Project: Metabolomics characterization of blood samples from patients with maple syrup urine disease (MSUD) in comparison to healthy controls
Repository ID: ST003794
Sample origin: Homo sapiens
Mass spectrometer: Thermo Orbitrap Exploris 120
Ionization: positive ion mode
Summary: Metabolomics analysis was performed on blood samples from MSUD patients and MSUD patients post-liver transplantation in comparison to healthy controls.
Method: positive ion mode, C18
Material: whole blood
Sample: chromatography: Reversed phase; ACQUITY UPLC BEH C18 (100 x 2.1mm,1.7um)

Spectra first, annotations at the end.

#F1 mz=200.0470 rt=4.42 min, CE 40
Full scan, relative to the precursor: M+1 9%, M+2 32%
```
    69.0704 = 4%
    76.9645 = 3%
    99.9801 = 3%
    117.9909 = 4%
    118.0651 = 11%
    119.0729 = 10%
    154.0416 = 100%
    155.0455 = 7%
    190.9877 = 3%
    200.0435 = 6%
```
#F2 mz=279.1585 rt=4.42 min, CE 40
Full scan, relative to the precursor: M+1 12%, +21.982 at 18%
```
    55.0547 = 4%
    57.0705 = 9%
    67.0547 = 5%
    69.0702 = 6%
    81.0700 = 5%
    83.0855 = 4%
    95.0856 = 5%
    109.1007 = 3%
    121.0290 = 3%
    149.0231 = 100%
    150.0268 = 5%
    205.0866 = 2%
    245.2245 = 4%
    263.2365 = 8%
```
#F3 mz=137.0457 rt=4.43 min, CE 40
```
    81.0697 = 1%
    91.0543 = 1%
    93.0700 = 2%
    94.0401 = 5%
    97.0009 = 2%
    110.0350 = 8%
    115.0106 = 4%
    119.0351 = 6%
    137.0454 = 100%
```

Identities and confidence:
F1 (200.0470): Fenclonine, C9H10ClNO2, [M+H]+, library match (level 2). SMILES NC(Cc1ccc(Cl)cc1)C(=O)O.
Peak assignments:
154.0416 C8H9ClN+ (CH2O2 lost)
119.0729 C8H9N+•
118.0651 C8H8N+ (CH3ClO2 lost)
F2 (279.1585): Tentative: Dibutyl phthalate (C16H22O4, [M+H]+), C(C)CCOC(=O)c1ccccc1C(=O)OCCCC, or a close isomer.
Peak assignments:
149.0231 C8H5O3+
121.0290 C7H5O2+
109.1007 C8H13+
95.0856 C7H11+
81.0700 C6H9+
69.0702 C5H9+
67.0547 C5H7+
57.0705 C4H9+
55.0547 C4H7+
F3 (137.0457): Likely formula C5H4N4O ([M+H]+, ion C5H5N4O+).
Peak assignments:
137.0454 C5H5N4O+ precursor
119.0351 C5H3N4+ (H2O lost)
110.0350 C4H4N3O+ (HCN lost)
94.0401 C4H4N3+ (HNCO lost)
Possible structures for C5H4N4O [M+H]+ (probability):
30% Allopurinol, Oc1ncnc2n[nH]cc12
19% Hypoxanthine, Oc1ncnc2nc[nH]c12
9% 2-Hydroxypurine, O=c1ncc2[nH]cnc2[nH]1
42% not listed
